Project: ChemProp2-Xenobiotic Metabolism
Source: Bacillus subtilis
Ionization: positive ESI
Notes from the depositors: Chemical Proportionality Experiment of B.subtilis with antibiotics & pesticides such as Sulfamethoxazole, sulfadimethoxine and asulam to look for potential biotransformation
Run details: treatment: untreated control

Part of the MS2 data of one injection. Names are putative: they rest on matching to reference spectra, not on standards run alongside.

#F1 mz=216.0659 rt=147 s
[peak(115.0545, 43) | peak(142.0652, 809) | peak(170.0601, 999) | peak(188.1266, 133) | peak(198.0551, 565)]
Likely formula C12H9NO3 ([M+H]+, ion C12H10NO3+).
Peak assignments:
198.0551 = C12H8NO2+ (H2O lost)
170.0601 = C11H8NO+ (CH2O2 lost)
142.0652 = C10H8N+ (C2H2O3 lost)
115.0545 = C9H7+ (C3H3NO3 lost)

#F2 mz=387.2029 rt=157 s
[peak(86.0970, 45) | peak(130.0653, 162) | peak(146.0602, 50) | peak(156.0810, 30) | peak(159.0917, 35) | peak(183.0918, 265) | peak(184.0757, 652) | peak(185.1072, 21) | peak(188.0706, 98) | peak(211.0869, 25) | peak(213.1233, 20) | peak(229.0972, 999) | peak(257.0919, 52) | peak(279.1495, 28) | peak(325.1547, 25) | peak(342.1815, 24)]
Level 4: C20H26N4O4 | [M+H]+.
Peak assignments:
257.0919 = C14H13N2O3+ (C6H14N2O lost)
229.0972 = C13H13N2O2+ (C7H14N2O2 lost)
188.0706 = C11H10NO2+ (C9H17N3O2 lost)
184.0757 = C12H10NO+
183.0918 = C12H11N2+
146.0602 = C9H8NO+
130.0653 = C9H8N+
86.0970 = C5H12N+

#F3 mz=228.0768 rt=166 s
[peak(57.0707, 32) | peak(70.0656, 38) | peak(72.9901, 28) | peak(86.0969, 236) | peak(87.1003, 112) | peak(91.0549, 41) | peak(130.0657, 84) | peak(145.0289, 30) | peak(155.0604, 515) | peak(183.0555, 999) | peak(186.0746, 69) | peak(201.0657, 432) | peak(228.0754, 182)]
Likely formula C12H9N3O2 ([M+H]+, ion C12H10N3O2+).
Chance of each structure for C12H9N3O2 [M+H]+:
3-amino-4-(1H-indol-3-yl)-1H-pyrrole-2,5-dione, NC1=C(c2c[nH]c3ccccc23)C(=O)NC1=O 19%
1-oxo-2,9-dihydropyrido[3,4-b]indole-3-carboxamide, NC(=O)c1cc2c([nH]c3ccccc32)c(=O)[nH]1 13%
NC(=O)c1nccc2c1[nH]c1ccc(O)cc12 (in silico) 4%
NC(=O)c1nccc2c1[nH]c1c(O)cccc12 (in silico) 4%
something else 60%
Peak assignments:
228.0754 = C12H10N3O2+ precursor
201.0657 = C11H9N2O2+ (HCN lost)
183.0555 = C11H7N2O+ (CH3NO lost)
155.0604 = C10H7N2+ (C2H3NO2 lost)
130.0657 = C9H8N+ (C3H2N2O2 lost)
91.0549 = C7H7+ (C5H3N3O2 lost)

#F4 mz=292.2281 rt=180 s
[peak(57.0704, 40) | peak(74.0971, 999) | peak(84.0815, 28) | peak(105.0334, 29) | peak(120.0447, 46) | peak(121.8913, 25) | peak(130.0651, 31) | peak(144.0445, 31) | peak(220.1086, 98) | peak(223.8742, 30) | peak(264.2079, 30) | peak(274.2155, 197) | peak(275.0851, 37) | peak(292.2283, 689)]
The ion is C18H30NO2+.
Peak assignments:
292.2283 = C18H30NO2+ precursor
120.0447 = C7H6NO+ (C11H24O lost)
74.0971 = C4H12N+

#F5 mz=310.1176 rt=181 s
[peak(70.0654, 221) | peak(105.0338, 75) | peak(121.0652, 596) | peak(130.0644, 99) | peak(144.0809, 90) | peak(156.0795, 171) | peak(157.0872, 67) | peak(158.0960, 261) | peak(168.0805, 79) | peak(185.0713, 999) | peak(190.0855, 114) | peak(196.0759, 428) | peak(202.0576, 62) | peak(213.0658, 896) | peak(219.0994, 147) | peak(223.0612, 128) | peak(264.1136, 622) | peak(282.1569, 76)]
Likely formula C17H15N3O3 ([M+H]+, ion C17H16N3O3+).
Chance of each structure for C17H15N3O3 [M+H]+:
O=C(O)C1CCCN1C(=O)c1cc2c(cn1)[nH]c1ccccc12 41%
something else 59%
Peak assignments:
264.1136 = C16H14N3O+ (CH2O2 lost)
213.0658 = C12H9N2O2+ (C5H7NO lost)
196.0759 = C13H10NO+ (C4H6N2O2 lost)
185.0713 = C11H9N2O+ (C6H7NO2 lost)
168.0805 = C12H10N+ (C5H6N2O3 lost)
158.0960 = C11H12N+ (C6H4N2O3 lost)
144.0809 = C10H10N+ (C7H6N2O3 lost)
121.0652 = C8H9O+ (C9H7N3O2 lost)
105.0338 = C7H5O+
70.0654 = C4H8N+

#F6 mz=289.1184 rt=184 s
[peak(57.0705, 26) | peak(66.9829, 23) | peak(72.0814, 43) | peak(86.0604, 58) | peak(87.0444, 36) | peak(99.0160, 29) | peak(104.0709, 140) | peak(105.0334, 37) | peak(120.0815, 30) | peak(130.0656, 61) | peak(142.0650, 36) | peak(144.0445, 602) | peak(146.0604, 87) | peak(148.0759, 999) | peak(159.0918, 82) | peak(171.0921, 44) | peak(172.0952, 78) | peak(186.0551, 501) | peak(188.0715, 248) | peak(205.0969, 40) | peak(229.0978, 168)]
Likely formula C15H16N2O4 ([M+H]+, ion C15H17N2O4+).
Peak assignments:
229.0978 = C13H13N2O2+ (C2H4O2 lost)
205.0969 = C11H13N2O2+ (C4H4O2 lost)
188.0715 = C11H10NO2+ (C4H7NO2 lost)
186.0551 = C11H8NO2+ (C4H9NO2 lost)
171.0921 = C11H11N2+ (C4H6O4 lost)
159.0918 = C10H11N2+ (C5H6O4 lost)
148.0759 = C9H10NO+ (C6H7NO3 lost)
146.0604 = C9H8NO+ (C6H9NO3 lost)
144.0445 = C9H6NO+ (C6H11NO3 lost)
130.0656 = C9H8N+ (C6H9NO4 lost)
104.0709 = C4H10NO2+ (C11H7NO2 lost)
86.0604 = C4H8NO+
72.0814 = C4H10N+

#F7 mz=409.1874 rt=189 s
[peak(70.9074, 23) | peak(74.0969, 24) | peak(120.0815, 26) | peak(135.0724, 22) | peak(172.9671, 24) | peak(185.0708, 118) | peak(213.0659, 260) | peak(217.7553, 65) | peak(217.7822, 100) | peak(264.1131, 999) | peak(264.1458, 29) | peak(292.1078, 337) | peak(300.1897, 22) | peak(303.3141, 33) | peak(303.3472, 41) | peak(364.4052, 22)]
Likely formula C22H24N4O4 ([M+H]+, ion C22H25N4O4+). Class: Carboxylic acids and derivatives.
Peak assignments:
292.1078 = C17H14N3O2+ (C5H11NO2 lost)
264.1131 = C16H14N3O+ (C6H11NO3 lost)
213.0659 = C12H9N2O2+ (C10H16N2O2 lost)
185.0708 = C11H9N2O+

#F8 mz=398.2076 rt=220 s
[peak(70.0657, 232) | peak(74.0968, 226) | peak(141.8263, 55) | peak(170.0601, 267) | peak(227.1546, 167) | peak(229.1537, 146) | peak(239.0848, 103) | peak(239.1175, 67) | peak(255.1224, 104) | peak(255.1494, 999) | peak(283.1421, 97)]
Ion C22H28N3O4+; neutral C22H27N3O4, RDBE 11; structure open.
Peak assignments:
255.1494 = C16H19N2O+ (C6H9NO3 lost)
255.1224 = C11H17N3O4+•
239.1175 = C15H15N2O+ (C7H13NO3 lost)
227.1546 = C15H19N2+ (C7H9NO4 lost)
170.0601 = C11H8NO+
74.0968 = C4H12N+
70.0657 = C4H8N+

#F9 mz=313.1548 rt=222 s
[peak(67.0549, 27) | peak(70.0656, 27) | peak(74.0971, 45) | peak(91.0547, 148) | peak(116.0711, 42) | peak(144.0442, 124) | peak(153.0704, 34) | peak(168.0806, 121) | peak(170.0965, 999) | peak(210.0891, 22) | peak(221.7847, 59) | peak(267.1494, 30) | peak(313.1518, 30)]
Likely formula C18H20N2O3 ([M+H]+, ion C18H21N2O3+). Class: Carboxylic acids and derivatives.
Peak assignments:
313.1518 = C18H21N2O3+ precursor
170.0965 = C12H12N+ (C6H9NO3 lost)
168.0806 = C12H10N+ (C6H11NO3 lost)
144.0442 = C9H6NO+ (C9H15NO2 lost)
116.0711 = C5H10NO2+ (C13H11NO lost)
91.0547 = C7H7+
74.0971 = C4H12N+

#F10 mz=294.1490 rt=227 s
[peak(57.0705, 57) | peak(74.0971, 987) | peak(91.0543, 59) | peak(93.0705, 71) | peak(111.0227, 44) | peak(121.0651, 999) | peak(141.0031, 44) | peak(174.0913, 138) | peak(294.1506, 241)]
The ion is C19H20NO2+.
Peak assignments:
294.1506 = C19H20NO2+ precursor
174.0913 = C11H12NO+ (C8H8O lost)
121.0651 = C8H9O+ (C11H11NO lost)
93.0705 = C7H9+
91.0543 = C7H7+
74.0971 = C4H12N+
57.0705 = C4H9+

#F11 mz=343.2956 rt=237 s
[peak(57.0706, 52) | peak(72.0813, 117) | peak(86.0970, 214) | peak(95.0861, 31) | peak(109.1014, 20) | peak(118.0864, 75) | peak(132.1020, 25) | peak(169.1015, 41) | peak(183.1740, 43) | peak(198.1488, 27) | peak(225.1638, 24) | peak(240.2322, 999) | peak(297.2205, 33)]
[M+H]+ of C19H38N2O3. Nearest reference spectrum Lauramidopropyl betaine, [N+](C)(C)(CCCNC(=O)CCCCCCCCCCC)CC(=O)[O-]; the fit is partial, so an isomer is as likely. The spectrum does not place double bonds or branches. Class: Organic acids and derivatives / Carboxylic acids and derivatives.
Peak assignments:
240.2322 = C15H30NO+ (C4H9NO2 lost)
183.1740 = C12H23O+ (C7H16N2O2 lost)
109.1014 = C8H13+
95.0861 = C7H11+
57.0706 = C4H9+

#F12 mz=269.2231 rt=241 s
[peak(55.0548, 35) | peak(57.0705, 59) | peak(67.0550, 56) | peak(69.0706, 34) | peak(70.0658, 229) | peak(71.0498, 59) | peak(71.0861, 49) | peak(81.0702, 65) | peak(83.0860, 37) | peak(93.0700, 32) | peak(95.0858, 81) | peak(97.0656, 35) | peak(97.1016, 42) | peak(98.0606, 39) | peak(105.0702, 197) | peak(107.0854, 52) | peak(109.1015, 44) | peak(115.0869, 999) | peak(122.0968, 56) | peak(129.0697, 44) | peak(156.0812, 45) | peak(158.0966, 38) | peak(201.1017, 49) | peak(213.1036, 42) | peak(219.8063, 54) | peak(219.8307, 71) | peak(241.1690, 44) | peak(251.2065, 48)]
Tentative composition C15H29N2O2+.
Peak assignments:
129.0697 = C10H9+ (C5H20N2O2 lost)
122.0968 = C8H12N+ (C7H17NO2 lost)
115.0869 = C5H11N2O+ (C10H18O lost)
109.1015 = C8H13+ (C7H16N2O2 lost)
107.0854 = C8H11+ (C7H18N2O2 lost)
105.0702 = C8H9+ (C7H20N2O2 lost)
97.1016 = C7H13+ (C8H16N2O2 lost)
95.0858 = C7H11+ (C8H18N2O2 lost)
81.0702 = C6H9+ (C9H20N2O2 lost)
71.0861 = C5H11+ (C10H18N2O2 lost)
71.0498 = C4H7O+ (C11H22N2O lost)
70.0658 = C4H8N+ (C11H21NO2 lost)
67.0550 = C5H7+
57.0705 = C4H9+

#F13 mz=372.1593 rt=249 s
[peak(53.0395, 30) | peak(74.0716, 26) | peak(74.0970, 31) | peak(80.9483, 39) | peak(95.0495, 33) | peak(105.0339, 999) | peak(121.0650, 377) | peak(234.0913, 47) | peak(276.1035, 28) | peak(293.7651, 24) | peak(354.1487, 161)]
Likely formula C24H21NO3 ([M+H]+, ion C24H22NO3+).
Chance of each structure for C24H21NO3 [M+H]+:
3-hydroxy-3-phenacyl-1-(2-phenylethyl)indol-2-one, O=C(CC1(O)C(=O)N(CCc2ccccc2)c2ccccc21)c1ccccc1 19%
3-hydroxy-1-[(4-methylphenyl)methyl]-3-phenacylindol-2-one, Cc1ccc(CN2C(=O)C(O)(CC(=O)c3ccccc3)c3ccccc32)cc1 4%
O=C(C(C=NCCc1ccc(O)cc1)=C(O)c1ccccc1)c1ccccc1 3%
something else 74%
Peak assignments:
354.1487 = C24H20NO2+ (H2O lost)
234.0913 = C16H12NO+ (C8H10O2 lost)
121.0650 = C8H9O+
105.0339 = C7H5O+

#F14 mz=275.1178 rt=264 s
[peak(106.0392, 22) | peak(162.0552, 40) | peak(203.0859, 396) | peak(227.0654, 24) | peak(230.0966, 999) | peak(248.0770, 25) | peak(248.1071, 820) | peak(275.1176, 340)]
Best formula C18H14N2O as [M+H]+; not identified further.
Peak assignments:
275.1176 = C18H15N2O+ precursor
248.1071 = C17H14NO+ (HCN lost)
230.0966 = C17H12N+ (CH3NO lost)
203.0859 = C16H11+ (C2H4N2O lost)

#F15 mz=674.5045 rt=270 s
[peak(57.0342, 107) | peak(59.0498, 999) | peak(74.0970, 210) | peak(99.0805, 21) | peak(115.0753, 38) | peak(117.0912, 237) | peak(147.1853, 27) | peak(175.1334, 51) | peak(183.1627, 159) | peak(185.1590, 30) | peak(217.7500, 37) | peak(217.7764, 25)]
The ion is C33H72NO12+. Class: Organooxygen compounds.
Peak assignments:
175.1334 = C9H19O3+
117.0912 = C6H13O2+
59.0498 = C3H7O+
57.0342 = C3H5O+

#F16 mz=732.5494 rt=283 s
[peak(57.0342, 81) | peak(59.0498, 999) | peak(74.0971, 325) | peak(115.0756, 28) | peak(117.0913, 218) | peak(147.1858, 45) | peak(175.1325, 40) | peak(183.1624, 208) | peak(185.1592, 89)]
The ion is C36H78NO13+. Class: Organooxygen compounds.
Peak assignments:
175.1325 = C9H19O3+
117.0913 = C6H13O2+
59.0498 = C3H7O+
57.0342 = C3H5O+

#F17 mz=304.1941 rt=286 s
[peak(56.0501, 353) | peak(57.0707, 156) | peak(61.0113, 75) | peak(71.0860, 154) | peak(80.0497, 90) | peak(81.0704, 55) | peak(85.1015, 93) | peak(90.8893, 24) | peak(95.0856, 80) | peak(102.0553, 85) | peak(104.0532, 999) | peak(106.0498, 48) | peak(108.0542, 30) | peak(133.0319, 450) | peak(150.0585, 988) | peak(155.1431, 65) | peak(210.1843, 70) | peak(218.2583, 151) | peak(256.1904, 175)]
C15H29NO3S, [M+H]+, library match (level 2). SMILES CCCCCCCCCC(=O)NC(CCSC)C(=O)O Isomers are not excluded.
Peak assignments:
256.1904 = C14H26NO3+ (CH4S lost)
155.1431 = C10H19O+ (C5H11NO2S lost)
150.0585 = C5H12NO2S+ (C10H18O lost)
133.0319 = C5H9O2S+ (C10H21NO lost)
104.0532 = C4H10NS+
102.0553 = C4H8NO2+
95.0856 = C7H11+
85.1015 = C6H13+
81.0704 = C6H9+
71.0860 = C5H11+
61.0113 = C2H5S+
57.0707 = C4H9+
56.0501 = C3H6N+

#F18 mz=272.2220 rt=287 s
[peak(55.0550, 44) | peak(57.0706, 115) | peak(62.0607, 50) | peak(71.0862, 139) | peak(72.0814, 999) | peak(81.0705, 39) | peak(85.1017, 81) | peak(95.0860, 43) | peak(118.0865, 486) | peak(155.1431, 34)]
Likely formula C15H29NO3 ([M+H]+, ion C15H30NO3+). Class: Carboxylic acids and derivatives.
Chance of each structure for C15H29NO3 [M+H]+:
2-(decanoylamino)pentanoic acid, CCCCCCCCCC(=O)NC(CCC)C(=O)O 44%
something else 56%
Peak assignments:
118.0865 = C5H12NO2+ (C10H18O lost)
95.0860 = C7H11+ (C8H19NO3 lost)
85.1017 = C6H13+ (C9H17NO3 lost)
72.0814 = C4H10N+
71.0862 = C5H11+
62.0607 = C2H8NO+
57.0706 = C4H9+
55.0550 = C4H7+

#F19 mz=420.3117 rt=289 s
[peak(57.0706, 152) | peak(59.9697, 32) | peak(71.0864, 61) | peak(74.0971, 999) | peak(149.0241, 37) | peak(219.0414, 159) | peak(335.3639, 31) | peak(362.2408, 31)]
The ion is C25H42NO4+.
Peak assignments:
74.0971 = C4H12N+
71.0864 = C5H11+
57.0706 = C4H9+

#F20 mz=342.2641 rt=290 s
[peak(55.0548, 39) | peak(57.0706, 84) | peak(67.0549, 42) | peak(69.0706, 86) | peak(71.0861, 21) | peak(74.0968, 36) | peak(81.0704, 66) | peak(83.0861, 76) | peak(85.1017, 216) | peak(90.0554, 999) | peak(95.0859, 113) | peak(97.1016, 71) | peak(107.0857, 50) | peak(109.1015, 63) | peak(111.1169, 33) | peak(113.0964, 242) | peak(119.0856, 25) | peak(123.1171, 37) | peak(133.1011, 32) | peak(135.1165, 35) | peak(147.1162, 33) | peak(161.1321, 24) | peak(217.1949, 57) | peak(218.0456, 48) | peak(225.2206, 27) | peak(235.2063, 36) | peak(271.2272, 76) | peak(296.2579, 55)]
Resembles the [M+H]+ spectrum of FA 16:2 amide of alanine (m/z 324.2533); the precursor differs by +H2O. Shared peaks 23, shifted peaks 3. That gives C19H36NO4+. Likely change: water added: a hydrated form, or a less dehydrated ion of the same compound. The scaffold is a hypothesis.
Peak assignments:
235.2063 = C16H27O+ (C3H9NO3 lost)
217.1949 = C16H25+ (C3H11NO4 lost)
161.1321 = C12H17+ (C7H19NO4 lost)
147.1162 = C11H15+ (C8H21NO4 lost)
135.1165 = C10H15+
133.1011 = C10H13+
123.1171 = C9H15+
119.0856 = C9H11+
113.0964 = C7H13O+
109.1015 = C8H13+
107.0857 = C8H11+
97.1016 = C7H13+
95.0859 = C7H11+
90.0554 = C3H8NO2+
83.0861 = C6H11+
81.0704 = C6H9+
69.0706 = C5H9+
67.0549 = C5H7+
57.0706 = C4H9+
55.0548 = C4H7+

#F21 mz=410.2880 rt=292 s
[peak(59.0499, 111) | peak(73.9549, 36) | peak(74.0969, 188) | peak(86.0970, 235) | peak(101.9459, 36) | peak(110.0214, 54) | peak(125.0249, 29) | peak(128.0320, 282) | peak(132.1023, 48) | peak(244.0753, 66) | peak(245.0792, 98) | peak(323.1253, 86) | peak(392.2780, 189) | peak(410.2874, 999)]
Likely formula C21H41NO5 ([M+Na]+, ion C21H41NNaO5+). Class: Carboxylic acids and derivatives. This ion alone may not settle the call.
Peak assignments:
410.2874 = C21H41NNaO5+ precursor
392.2780 = C21H39NNaO4+ (H2O lost)
132.1023 = C6H14NO2+
128.0320 = C3H7NNaO3+
110.0214 = C3H5NNaO2+
86.0970 = C5H12N+
74.0969 = C4H12N+
59.0499 = C3H7O+

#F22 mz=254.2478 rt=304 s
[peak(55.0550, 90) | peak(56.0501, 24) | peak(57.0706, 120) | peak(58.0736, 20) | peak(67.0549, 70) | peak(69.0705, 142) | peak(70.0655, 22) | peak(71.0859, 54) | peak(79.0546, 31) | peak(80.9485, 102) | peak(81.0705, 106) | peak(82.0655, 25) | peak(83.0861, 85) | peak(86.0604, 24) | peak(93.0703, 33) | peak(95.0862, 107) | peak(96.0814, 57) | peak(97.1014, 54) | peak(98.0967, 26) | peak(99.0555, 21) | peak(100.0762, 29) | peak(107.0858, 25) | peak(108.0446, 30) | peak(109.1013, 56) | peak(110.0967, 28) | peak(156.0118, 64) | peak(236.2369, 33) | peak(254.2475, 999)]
The ion is C16H32NO+.
Peak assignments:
254.2475 = C16H32NO+ precursor
236.2369 = C16H30N+ (H2O lost)
110.0967 = C7H12N+ (C9H20O lost)
109.1013 = C8H13+ (C8H19NO lost)
107.0858 = C8H11+ (C8H21NO lost)
100.0762 = C5H10NO+ (C11H22 lost)
98.0967 = C6H12N+ (C10H20O lost)
97.1014 = C7H13+ (C9H19NO lost)
96.0814 = C6H10N+ (C10H22O lost)
95.0862 = C7H11+ (C9H21NO lost)
93.0703 = C7H9+ (C9H23NO lost)
86.0604 = C4H8NO+ (C12H24 lost)
83.0861 = C6H11+ (C10H21NO lost)
82.0655 = C5H8N+ (C11H24O lost)
81.0705 = C6H9+ (C10H23NO lost)
79.0546 = C6H7+ (C10H25NO lost)
71.0859 = C5H11+ (C11H21NO lost)
70.0655 = C4H8N+ (C12H24O lost)
69.0705 = C5H9+ (C11H23NO lost)
67.0549 = C5H7+ (C11H25NO lost)
57.0706 = C4H9+ (C12H23NO lost)
56.0501 = C3H6N+ (C13H26O lost)
55.0550 = C4H7+ (C12H25NO lost)
